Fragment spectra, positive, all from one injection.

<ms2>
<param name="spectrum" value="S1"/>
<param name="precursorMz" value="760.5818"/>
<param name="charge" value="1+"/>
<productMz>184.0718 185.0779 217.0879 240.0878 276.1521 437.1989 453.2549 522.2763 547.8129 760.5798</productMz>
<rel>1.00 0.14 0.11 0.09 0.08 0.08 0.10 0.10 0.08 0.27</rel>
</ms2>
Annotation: Lipid: PC 34:1 (C42H82NO8P, [M+H]+). RT 276 s.
Assigned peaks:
  m/z 760.5798 C42H83NO8P+ (precursor)
  m/z 217.0879 C16H11N+•
  m/z 184.0718 C5H15NO4P+

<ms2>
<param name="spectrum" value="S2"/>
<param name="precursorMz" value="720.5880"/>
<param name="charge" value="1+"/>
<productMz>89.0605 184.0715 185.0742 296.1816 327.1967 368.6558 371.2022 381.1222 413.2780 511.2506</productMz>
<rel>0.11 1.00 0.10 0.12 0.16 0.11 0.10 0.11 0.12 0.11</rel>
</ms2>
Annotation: Level 3: PC O-32:0 | C40H82NO7P | [M+H]+. RT 280 s.
Assigned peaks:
  m/z 184.0715 C5H15NO4P+

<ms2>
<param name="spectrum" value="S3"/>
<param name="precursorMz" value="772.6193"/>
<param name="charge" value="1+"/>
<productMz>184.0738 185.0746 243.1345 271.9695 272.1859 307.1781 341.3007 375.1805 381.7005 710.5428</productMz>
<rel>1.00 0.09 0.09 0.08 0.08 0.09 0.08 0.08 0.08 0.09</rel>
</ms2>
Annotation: [M+H]+ of PC O-36:2, C44H86NO7P (rule-based lipid annotation). RT 292 s.
Assigned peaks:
  m/z 710.5428 C41H77NO6P+
  m/z 272.1859 C14H26NO4+
  m/z 243.1345 C9H24O5P+

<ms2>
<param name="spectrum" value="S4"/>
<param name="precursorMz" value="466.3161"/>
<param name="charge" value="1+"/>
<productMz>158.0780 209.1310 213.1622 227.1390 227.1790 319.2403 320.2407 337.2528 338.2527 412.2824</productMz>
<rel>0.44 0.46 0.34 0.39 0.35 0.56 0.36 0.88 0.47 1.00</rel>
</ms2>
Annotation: [M+H]+ of C26H43NO6. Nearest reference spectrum glycocholic acid, C12CCC(C(C)CCC(=O)NCC(=O)O)C1(C)C(O)CC1C2C(O)CC2CC(O)CCC21C; the fit is partial, so an isomer is as likely. Could also be glycohyocholic acid (CC(CCC(=O)NCC(=O)O)C1CCC2C3C(O)C(O)C4CC(O)CCC4(C)C3CCC12C). RT 303 s.
Assigned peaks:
  m/z 412.2824 C26H38NO3+
  m/z 338.2527 C16H36NO6+
  m/z 337.2528 C24H33O+
  m/z 319.2403 C24H31+
  m/z 227.1790 C17H23+
  m/z 213.1622 C16H21+
  m/z 209.1310 C16H17+

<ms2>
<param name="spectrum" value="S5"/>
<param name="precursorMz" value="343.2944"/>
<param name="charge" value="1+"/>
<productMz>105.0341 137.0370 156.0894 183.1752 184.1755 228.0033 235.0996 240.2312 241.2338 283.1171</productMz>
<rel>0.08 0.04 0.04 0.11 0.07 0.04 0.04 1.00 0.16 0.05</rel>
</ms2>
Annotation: Composition C19H39N2O3+; not identified further. Likely class: Carboxylic acids and derivatives. RT 328 s.
Assigned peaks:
  m/z 240.2312 C15H30NO+
  m/z 105.0341 C7H5O+

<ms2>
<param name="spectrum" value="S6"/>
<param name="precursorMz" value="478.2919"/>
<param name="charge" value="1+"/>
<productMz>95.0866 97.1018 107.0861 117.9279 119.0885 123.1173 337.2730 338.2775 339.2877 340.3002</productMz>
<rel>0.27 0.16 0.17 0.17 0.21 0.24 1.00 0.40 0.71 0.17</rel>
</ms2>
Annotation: Formula only (level 4): ion C23H45NO7P+; adduct uncertain. RT 354 s.
Assigned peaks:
  m/z 339.2877 C21H39O3+
  m/z 337.2730 C21H37O3+
  m/z 123.1173 C9H15+
  m/z 107.0861 C8H11+
  m/z 97.1018 C7H13+

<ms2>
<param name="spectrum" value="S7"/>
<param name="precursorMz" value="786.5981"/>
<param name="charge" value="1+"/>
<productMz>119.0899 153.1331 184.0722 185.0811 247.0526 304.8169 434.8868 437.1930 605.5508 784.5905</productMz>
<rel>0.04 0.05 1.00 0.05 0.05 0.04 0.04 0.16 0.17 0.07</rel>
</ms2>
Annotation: Level 3: PC 36:2 | C44H84NO8P | [M+H]+. Only the total of carbons and double bonds is known. RT 363 s.
Assigned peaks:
  m/z 185.0811 C9H13O4+
  m/z 184.0722 C5H15NO4P+

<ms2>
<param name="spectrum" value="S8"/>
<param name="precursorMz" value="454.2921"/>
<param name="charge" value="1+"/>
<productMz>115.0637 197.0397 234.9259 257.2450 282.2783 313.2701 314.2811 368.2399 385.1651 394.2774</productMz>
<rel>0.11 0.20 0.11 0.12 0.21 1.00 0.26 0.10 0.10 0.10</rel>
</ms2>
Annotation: Fragments are those of a lysophosphatidylethanolamine. Mass fits LPE 16:0, C21H44NO7P, as [M+H]+. RT 376 s.
Assigned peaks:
  m/z 282.2783 C18H36NO+
  m/z 257.2450 C16H33O2+

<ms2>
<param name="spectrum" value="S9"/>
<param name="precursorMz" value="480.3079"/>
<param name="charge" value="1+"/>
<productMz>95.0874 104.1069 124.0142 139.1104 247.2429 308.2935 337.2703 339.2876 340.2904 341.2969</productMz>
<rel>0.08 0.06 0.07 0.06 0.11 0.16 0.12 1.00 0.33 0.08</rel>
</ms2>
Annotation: [M+H]+ of LPE 18:1, C23H46NO7P (rule-based lipid annotation). Double-bond position and branching are not determined. RT 387 s.
Assigned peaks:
  m/z 339.2876 C21H39O3+
  m/z 337.2703 C21H37O3+
  m/z 308.2935 C20H38NO+
  m/z 139.1104 C9H15O+
  m/z 124.0142 C2H7NO3P+

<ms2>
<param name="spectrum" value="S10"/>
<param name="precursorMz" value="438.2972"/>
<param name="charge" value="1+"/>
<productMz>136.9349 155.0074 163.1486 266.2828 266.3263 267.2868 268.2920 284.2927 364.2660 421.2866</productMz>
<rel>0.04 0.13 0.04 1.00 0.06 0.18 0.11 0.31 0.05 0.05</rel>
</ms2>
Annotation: C21H45NO6P+; most likely C21H44NO6P as [M+H]+. No structure assigned. RT 403 s.
Assigned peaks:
  m/z 284.2927 C18H38NO+
  m/z 266.2828 C18H36N+
  m/z 163.1486 C12H19+

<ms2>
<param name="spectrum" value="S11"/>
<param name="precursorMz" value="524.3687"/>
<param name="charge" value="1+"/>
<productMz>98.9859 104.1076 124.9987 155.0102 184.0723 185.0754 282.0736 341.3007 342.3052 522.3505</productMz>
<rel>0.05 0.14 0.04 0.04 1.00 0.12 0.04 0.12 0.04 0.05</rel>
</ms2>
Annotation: lysophosphatidylcholine; LPC 18:0; C26H54NO7P; [M+H]+. RT 416 s.
Assigned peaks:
  m/z 184.0723 C5H15NO4P+
  m/z 155.0102 C3H8O5P+
  m/z 124.9987 C2H6O4P+
  m/z 104.1076 C5H14NO+

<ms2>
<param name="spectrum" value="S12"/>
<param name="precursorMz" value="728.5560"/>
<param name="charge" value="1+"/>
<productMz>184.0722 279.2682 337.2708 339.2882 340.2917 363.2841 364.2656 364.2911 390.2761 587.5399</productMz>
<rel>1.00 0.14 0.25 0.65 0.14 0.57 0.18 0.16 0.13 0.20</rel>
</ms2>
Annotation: Ion formula probably C41H79NO7P+. Likely class: Glycerophospholipids. RT 417 s.
Assigned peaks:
  m/z 587.5399 C39H71O3+
  m/z 339.2882 C21H39O3+
  m/z 337.2708 C21H37O3+
  m/z 279.2682 C19H35O+
  m/z 184.0722 C5H15NO4P+

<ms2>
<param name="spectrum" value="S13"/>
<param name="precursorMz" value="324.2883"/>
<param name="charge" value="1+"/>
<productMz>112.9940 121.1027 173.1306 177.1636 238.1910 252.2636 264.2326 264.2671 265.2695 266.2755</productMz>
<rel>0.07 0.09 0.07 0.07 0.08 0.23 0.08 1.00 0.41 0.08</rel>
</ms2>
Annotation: Composition C20H38NO2+; not identified further. Likely class: Sphingolipids. RT 426 s.
Assigned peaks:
  m/z 264.2671 C18H34N+
  m/z 264.2326 C17H30NO+
  m/z 177.1636 C13H21+
  m/z 173.1306 C13H17+

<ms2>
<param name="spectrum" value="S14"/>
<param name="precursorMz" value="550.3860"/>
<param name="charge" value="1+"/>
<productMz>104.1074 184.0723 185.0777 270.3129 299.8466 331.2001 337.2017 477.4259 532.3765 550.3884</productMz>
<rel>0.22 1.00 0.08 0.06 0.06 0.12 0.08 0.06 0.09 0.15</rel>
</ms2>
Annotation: Level 3: LPC 20:1 | C28H56NO7P | [M+H]+. The chain is known only by its carbons and double bonds. RT 442 s.
Assigned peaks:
  m/z 550.3884 C28H57NO7P+ (precursor)
  m/z 532.3765 C28H55NO6P+
  m/z 331.2001 C17H32O4P+
  m/z 270.3129 C18H40N+
  m/z 184.0723 C5H15NO4P+
  m/z 104.1074 C5H14NO+

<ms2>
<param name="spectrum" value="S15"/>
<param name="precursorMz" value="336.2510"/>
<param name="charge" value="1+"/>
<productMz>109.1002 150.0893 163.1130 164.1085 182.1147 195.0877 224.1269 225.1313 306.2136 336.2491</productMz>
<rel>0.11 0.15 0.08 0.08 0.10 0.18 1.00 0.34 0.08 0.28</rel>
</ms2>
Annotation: Composition C20H34NO3+; not identified further. RT 459 s.
Assigned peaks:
  m/z 336.2491 C20H34NO3+ (precursor)
  m/z 224.1269 C12H18NO3+
  m/z 195.0877 C10H13NO3+•
  m/z 109.1002 C8H13+

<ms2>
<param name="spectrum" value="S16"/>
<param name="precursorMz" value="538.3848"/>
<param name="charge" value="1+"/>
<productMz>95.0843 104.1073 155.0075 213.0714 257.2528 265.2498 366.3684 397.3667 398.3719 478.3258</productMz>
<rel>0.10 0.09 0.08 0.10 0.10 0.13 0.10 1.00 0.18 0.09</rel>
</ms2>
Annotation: lysophosphatidylethanolamine; LPE 22:0; C27H56NO7P; [M+H]+. Branching and the place of the chain on the backbone are not determined. RT 503 s.
Assigned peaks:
  m/z 478.3258 C24H49NO6P+
  m/z 397.3667 C25H49O3+
  m/z 265.2498 C18H33O+
  m/z 95.0843 C7H11+

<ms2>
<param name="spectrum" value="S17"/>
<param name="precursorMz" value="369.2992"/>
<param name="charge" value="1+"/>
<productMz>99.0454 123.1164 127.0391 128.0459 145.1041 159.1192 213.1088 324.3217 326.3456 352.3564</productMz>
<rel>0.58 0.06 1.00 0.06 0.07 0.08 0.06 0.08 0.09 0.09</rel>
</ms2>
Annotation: Composition C22H41O4+; not identified further. Likely class: Fatty Acyls. RT 552 s.
Assigned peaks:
  m/z 127.0391 C6H7O3+
  m/z 123.1164 C9H15+

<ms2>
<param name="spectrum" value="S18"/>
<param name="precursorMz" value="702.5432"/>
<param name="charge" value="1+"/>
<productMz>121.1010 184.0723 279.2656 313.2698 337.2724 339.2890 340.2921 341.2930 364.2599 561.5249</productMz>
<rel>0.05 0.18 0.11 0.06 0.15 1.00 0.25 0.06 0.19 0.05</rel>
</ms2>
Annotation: Composition C39H77NO7P+; not identified further. Likely class: Glycerophospholipids. RT 576 s.
Assigned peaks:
  m/z 561.5249 C37H69O3+
  m/z 339.2890 C21H39O3+
  m/z 337.2724 C21H37O3+
  m/z 279.2656 C19H35O+
  m/z 184.0723 C5H15NO4P+
  m/z 121.1010 C9H13+

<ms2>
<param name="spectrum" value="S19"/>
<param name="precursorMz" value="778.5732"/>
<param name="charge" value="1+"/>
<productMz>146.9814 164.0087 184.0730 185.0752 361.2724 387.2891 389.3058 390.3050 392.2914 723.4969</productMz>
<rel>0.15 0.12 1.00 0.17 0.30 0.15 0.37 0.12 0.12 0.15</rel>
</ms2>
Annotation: Composition C45H81NO7P+; not identified further. Likely class: Glycerophospholipids. RT 593 s.
Assigned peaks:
  m/z 387.2891 C25H39O3+
  m/z 361.2724 C23H37O3+
  m/z 184.0730 C5H15NO4P+

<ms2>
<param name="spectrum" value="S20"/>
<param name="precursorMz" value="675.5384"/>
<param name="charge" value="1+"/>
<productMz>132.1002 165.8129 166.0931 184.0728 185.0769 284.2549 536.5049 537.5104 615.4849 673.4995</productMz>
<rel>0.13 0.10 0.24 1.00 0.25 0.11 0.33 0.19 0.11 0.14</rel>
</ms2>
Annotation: SM 32:1;O2, C37H75N2O6P, [M+H]+; sphingomyelin by its class-specific fragments. Sum composition; the individual chains are not resolved. RT 598 s.
Assigned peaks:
  m/z 615.4849 C34H68N2O5P+
  m/z 184.0728 C5H15NO4P+

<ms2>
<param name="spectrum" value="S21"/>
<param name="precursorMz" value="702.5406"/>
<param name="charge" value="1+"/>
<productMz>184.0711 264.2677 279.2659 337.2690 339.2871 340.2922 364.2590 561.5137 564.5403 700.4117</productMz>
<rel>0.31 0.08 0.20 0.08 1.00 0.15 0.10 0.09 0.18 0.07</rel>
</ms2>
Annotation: Composition C39H77NO7P+; not identified further. Likely class: Glycerophospholipids. RT 622 s.
Assigned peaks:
  m/z 364.2590 C18H39NO4P+
  m/z 339.2871 C21H39O3+
  m/z 279.2659 C19H35O+
  m/z 264.2677 C18H34N+
  m/z 184.0711 C9H12O4+•

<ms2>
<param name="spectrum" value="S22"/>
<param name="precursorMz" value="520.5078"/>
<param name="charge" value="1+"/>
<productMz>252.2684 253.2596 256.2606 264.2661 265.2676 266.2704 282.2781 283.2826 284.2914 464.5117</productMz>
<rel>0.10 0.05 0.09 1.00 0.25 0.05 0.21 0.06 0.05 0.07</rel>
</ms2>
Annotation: Lipid: Cer 18:1;O2/16:0 (C34H67NO3, [M+H-H2O]+). RT 672 s.
Assigned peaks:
  m/z 282.2781 C18H36NO+
  m/z 264.2661 C18H34N+
  m/z 252.2684 C17H34N+

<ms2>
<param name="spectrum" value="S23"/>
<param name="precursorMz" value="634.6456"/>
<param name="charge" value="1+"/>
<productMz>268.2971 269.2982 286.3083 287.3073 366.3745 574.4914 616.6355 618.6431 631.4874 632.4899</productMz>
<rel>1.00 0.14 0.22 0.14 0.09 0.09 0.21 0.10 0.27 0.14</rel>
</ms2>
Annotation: Composition C42H84NO2+; not identified further. RT 703 s.
Assigned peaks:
  m/z 616.6355 C42H82NO+
  m/z 286.3083 C18H40NO+
  m/z 268.2971 C18H38N+

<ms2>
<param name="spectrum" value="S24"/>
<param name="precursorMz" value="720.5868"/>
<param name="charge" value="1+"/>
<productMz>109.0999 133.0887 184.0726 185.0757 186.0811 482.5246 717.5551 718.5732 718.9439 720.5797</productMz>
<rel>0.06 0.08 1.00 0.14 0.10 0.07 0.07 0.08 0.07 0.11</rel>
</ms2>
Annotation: ether phosphatidylcholine; PC O-32:0; C40H82NO7P; [M+H]+. RT 711 s.
Assigned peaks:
  m/z 720.5797 C40H83NO7P+ (precursor)
  m/z 482.5246 C32H68NO+
  m/z 184.0726 C5H15NO4P+
  m/z 109.0999 C8H13+

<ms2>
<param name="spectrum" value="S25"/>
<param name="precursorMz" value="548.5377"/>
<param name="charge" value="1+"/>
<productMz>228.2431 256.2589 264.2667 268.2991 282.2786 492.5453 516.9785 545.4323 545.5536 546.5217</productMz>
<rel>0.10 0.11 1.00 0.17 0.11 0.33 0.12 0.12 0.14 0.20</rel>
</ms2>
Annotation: Head-group and chain ions give ceramide: Cer 18:1;O2/18:0, C36H71NO3, [M+H-H2O]+. RT 746 s.
Assigned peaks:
  m/z 492.5453 C34H70N+
  m/z 282.2786 C18H36NO+
  m/z 268.2991 C18H38N+
  m/z 264.2667 C18H34N+

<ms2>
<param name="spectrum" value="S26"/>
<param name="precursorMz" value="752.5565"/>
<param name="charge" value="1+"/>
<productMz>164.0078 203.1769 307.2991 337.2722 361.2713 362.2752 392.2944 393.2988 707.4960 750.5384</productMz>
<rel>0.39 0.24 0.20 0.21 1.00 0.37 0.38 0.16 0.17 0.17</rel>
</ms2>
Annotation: Composition C43H79NO7P+; not identified further. Likely class: Glycerophospholipids. RT 758 s.
Assigned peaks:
  m/z 707.4960 C41H72O7P+
  m/z 392.2944 C27H38NO+
  m/z 361.2713 C23H37O3+
  m/z 337.2722 C21H37O3+
  m/z 307.2991 C21H39O+

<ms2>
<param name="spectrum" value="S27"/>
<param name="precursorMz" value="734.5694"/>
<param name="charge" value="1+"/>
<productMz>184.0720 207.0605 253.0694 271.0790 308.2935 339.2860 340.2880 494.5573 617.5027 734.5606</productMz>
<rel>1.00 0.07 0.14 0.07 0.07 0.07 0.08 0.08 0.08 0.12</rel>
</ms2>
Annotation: Lipid: PC 32:0 (C40H80NO8P, [M+H]+). RT 777 s.
Assigned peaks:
  m/z 734.5606 C40H81NO8P+ (precursor)
  m/z 617.5027 C39H70O3P+
  m/z 339.2860 C21H39O3+
  m/z 308.2935 C20H38NO+
  m/z 184.0720 C5H15NO4P+

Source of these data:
Species: Homo sapiens
MS platform: maXis
Dose: pH 5
Material: cystic fibrosis sputum
Treatment: culture in medium at set pH
Clinical group: cystic fibrosis
Data set: WinCF pH Experiment Dec 2015
